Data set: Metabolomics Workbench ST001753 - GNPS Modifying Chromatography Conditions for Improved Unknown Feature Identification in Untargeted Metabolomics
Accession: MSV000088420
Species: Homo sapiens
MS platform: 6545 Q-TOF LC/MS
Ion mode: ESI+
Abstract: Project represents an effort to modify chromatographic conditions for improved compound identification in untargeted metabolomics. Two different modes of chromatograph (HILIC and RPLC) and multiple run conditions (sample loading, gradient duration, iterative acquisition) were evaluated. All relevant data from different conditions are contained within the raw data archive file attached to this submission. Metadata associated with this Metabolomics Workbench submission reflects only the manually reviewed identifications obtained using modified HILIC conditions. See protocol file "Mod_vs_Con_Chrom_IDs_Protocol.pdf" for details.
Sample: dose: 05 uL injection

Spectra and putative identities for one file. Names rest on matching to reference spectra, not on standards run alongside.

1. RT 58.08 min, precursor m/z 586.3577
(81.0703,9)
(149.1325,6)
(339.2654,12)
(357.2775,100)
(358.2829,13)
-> Ion C30H52NO10+, likely [M+NH4]+ of C30H48O10; structure open. Class: Steroids and steroid derivatives.
Chance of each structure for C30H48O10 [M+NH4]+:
CC(CCC(=O)O)C1CCC2C3C(O)CC4CC(OC5OC(C(=O)O)C(O)C(O)C5O)CCC4(C)C3CCC12C, p=14%
chenodeoxycholoyl-24-O-(beta-glucuronate), CC(CCC(=O)OC1OC(C(=O)O)C(O)C(O)C1O)C1CCC2C3C(O)CC4CC(O)CCC4(C)C3CCC12C, p=11%
hyodeoxycholate 6-O-(beta-glucuronate), CC(CCC(=O)O)C1CCC2C3CC(OC4OC(C(=O)O)C(O)C(O)C4O)C4CC(O)CCC4(C)C3CCC12C, p=6%
deoxycholic acid 3-glucuronide, CC(CCC(=O)O)C1CCC2C3CCC4CC(OC5OC(C(=O)O)C(O)C(O)C5O)CCC4(C)C3CC(O)C12C, p=5%
not listed, p=64%

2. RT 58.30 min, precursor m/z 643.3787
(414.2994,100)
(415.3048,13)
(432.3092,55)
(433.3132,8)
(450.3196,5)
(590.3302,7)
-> Ion C32H55N2O11+, likely [M+NH4]+ of C32H51NO11; structure open. Class: Steroids and steroid derivatives.
Chance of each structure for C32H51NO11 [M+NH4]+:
Glycochenodeoxycholic acid 3-glucuronide, CC(CCC(=O)NCC(=O)O)C1CCC2C3C(O)CC4CC(OC5OC(C(=O)O)C(O)C(O)C5O)CCC4(C)C3CCC12C, p=50%
CC(CCC(=O)NCC(=O)O)C1CCC2C3CCC4CC(OC5OC(C(=O)O)C(O)C(O)C5O)CCC4(C)C3CC(O)C12C (in silico), p=3%
not listed, p=47%

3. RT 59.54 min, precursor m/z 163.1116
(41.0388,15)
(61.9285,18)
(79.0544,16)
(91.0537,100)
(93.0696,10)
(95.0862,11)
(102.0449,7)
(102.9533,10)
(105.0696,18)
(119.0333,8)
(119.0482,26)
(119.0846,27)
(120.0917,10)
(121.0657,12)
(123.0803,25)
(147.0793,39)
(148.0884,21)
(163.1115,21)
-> The ion is C11H15O+.
Chance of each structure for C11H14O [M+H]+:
4'-Isopropylacetophenone, CC(=O)c1ccc(C(C)C)cc1, p=12%
not listed, p=88%

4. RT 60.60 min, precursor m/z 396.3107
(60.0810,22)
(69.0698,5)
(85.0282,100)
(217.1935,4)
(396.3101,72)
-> The ion is C23H42NO4+. Class: Fatty Acyls.

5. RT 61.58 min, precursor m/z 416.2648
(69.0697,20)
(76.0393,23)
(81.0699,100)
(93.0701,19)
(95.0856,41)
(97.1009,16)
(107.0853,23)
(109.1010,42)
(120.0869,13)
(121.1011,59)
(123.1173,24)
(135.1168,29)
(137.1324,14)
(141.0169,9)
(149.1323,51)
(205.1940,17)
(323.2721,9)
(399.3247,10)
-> The ion is C21H38NO7+.

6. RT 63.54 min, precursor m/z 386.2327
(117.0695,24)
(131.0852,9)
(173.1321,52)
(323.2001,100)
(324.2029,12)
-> The ion is C23H32NO4+. Class: Prenol lipids.

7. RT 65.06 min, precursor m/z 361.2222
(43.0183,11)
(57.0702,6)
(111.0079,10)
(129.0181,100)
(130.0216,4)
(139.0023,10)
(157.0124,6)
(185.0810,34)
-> Neutral formula C18H32O7 ([M+H]+); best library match Tributyl citrate, SMILES CCCCOC(=O)CC(O)(CC(=O)OCCCC)C(=O)OCCCC. (Organic acids and derivatives > Carboxylic acids and derivatives)

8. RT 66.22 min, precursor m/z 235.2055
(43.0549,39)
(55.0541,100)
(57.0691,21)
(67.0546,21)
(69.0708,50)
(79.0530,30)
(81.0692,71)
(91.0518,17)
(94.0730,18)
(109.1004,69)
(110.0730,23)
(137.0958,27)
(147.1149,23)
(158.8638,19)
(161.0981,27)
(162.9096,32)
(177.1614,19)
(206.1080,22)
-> The ion is C16H27O+.

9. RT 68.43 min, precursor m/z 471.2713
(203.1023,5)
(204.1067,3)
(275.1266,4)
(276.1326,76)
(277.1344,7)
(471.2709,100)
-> The ion is C26H40NaO6+. Another ion of the same compound would help confirm this.

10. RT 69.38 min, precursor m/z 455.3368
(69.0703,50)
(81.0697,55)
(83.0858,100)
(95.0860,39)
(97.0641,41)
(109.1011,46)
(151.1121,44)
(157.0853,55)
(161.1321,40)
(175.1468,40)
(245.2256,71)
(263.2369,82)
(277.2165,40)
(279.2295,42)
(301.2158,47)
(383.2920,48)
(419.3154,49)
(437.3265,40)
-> Formula only (level 4): C26H46O6, [M+H]+.

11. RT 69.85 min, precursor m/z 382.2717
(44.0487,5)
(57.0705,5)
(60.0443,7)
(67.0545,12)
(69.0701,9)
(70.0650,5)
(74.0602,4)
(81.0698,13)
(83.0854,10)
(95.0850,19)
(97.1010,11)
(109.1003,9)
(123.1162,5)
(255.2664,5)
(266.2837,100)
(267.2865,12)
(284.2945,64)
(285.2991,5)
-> Level 3: C18H40NO5P | [M+H]+ | SPBP 18:0;O2 or isomer. Class: sphingoid base phosphate.

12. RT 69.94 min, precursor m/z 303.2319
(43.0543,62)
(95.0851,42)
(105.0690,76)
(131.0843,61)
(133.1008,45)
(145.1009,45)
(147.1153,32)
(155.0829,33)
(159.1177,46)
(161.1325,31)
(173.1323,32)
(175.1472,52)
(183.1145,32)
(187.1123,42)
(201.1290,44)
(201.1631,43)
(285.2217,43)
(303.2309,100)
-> The ion is C20H31O2+.

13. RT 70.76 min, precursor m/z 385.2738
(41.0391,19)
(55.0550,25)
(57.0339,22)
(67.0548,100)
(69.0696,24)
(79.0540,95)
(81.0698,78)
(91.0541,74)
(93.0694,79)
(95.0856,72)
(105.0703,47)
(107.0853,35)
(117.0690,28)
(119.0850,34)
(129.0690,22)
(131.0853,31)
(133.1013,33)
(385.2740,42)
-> The ion is C25H37O3+.

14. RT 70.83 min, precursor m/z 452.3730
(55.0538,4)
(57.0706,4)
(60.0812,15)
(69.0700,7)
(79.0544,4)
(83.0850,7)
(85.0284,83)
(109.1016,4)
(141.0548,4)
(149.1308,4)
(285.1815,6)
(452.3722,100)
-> The ion is C27H50NO4+. Class: Fatty Acyls.

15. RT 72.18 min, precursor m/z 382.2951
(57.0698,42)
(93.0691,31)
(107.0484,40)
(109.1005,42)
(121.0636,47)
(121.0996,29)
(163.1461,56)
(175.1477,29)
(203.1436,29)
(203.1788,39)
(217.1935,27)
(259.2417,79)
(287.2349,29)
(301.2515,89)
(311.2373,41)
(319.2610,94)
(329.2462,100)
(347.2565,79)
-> The ion is C22H40NO4+.
Chance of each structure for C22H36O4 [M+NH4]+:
CC(=O)OCC(=CCO)C1CC2C(C)(CCC3C(C)(C)CCCC32C)O1, p=5%
Ciprostene (calcium salt), CCCCCC(O)C=CC1C(O)CC2(C)CC(=CCCCC(=O)O)CC12, p=5%
not listed, p=90%

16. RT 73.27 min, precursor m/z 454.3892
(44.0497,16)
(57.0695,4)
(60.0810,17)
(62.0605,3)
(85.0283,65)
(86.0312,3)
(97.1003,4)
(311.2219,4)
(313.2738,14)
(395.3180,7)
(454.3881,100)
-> The ion is C27H52NO4+. Class: Fatty Acyls.

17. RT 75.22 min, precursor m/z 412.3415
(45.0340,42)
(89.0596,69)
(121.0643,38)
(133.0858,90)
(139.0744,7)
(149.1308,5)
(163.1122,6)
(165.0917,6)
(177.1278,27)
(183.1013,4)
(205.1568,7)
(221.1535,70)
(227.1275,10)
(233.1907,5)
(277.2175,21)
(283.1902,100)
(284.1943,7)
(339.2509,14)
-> Ion C24H46NO4+, likely [M+NH4]+ of C24H42O4; structure open. Class: Benzene and substituted derivatives.

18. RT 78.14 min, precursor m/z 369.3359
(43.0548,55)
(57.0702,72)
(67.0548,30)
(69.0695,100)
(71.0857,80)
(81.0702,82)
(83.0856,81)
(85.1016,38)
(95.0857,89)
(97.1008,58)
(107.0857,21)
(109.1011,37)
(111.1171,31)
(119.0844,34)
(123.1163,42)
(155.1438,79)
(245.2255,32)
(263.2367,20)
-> Level 3: related to FA 22:1, with +CH2O (+30.0106 Da). Likely C23H44O3, observed as [M+H]+. The link is tentative.

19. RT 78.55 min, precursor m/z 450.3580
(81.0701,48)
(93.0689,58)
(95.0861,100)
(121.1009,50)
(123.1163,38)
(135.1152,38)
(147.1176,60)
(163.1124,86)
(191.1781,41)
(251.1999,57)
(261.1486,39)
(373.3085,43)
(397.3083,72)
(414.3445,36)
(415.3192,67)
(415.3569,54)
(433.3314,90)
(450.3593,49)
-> The ion is C27H48NO4+.
Chance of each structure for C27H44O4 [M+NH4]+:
Calcitetrol, C=C1C(=CC=C2CCCC3(C)C2CCC3C(C)CCC(O)C(C)(C)O)CC(O)CC1O, p=35%
1alpha,23S,25-trihydroxycholecalciferol, C=C1C(=CC=C2CCCC3(C)C2CCC3C(C)CC(O)CC(C)(C)O)CC(O)CC1O, p=11%
not listed, p=54%

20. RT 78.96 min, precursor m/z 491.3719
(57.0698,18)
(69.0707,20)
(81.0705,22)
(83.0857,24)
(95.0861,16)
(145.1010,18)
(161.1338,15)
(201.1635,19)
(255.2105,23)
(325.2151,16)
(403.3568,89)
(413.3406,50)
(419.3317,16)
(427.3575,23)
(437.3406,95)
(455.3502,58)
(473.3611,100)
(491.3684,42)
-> Level 4: C30H51O5+.

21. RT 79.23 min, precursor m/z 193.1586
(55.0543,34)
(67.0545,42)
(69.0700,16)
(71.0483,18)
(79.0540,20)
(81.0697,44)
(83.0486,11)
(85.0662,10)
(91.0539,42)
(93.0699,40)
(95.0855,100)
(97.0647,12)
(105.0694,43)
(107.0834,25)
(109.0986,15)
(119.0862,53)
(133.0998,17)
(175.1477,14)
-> The ion is C13H21O+.

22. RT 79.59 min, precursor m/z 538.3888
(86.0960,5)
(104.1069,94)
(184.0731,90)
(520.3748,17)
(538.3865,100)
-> LPC 19:0, C27H56NO7P, [M+H]+ (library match). Compound class: lysophosphatidylcholine.

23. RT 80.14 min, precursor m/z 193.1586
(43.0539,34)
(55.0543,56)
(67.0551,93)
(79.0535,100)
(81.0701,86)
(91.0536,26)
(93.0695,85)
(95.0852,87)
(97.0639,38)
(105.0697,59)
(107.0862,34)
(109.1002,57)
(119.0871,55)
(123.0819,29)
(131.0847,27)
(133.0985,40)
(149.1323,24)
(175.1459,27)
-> The ion is C13H21O+.

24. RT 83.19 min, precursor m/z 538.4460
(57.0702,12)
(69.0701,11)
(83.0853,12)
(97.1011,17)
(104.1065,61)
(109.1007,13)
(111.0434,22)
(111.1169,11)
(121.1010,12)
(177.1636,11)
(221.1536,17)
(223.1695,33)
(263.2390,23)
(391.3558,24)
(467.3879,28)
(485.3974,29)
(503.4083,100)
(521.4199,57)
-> Best ion formula, uncertain: C32H60NO5+.

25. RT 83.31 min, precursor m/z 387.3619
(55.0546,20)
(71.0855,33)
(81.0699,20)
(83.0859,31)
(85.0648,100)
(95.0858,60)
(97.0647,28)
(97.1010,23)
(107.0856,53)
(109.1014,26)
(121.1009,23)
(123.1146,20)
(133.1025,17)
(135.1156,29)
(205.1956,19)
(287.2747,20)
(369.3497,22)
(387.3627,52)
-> The ion is C27H47O+. Class: Steroids and steroid derivatives.
Chance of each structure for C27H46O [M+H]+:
Cholestan-3-One, CC(C)CCCC(C)C1CCC2C3CCC4CC(=O)CCC4(C)C3CCC12C, p=20%
CC(C)CCCC(C)C1C(O)CC2C3CC=C4CCCCC4(C)C3CCC21C, p=6%
CCCCCCCCC1CCC2C3CCC4CC(=O)CCC4(C)C3CCC12C, p=6%
CC(C)CCCC(C)C1CCC2C3CCC4CCC(=O)CC4(C)C3CCC12C, p=5%
CCCCCCC(C)C1CCC2C3CCC4CC(=O)CCC4(C)C3CCC12C, p=4%
not listed, p=59%

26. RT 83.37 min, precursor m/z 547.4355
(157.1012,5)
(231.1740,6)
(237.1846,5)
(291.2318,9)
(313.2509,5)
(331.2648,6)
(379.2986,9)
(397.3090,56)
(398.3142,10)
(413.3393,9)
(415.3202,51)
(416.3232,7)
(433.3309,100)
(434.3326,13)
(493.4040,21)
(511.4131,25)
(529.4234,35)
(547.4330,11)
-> Precursor ion composition C34H59O5+; no structure assigned.

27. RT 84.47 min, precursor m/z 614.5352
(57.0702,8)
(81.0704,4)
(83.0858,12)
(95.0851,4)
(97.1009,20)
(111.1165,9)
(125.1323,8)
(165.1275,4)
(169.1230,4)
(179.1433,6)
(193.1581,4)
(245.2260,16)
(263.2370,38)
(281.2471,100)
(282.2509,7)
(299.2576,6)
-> Formula only (level 4): C36H68O6, [M+NH4]+.

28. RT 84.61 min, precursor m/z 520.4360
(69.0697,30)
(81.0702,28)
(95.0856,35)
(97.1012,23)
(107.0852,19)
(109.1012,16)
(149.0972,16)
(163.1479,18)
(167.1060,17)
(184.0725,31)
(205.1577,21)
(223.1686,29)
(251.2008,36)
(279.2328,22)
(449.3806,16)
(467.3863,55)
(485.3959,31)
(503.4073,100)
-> Precursor ion composition C32H58NO4+; no structure assigned.

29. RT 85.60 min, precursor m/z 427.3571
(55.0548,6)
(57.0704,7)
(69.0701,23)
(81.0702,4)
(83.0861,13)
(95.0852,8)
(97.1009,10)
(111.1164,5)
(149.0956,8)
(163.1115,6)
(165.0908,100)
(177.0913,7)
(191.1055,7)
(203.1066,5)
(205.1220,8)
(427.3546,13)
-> The ion is C29H47O2+. Class: Prenol lipids.
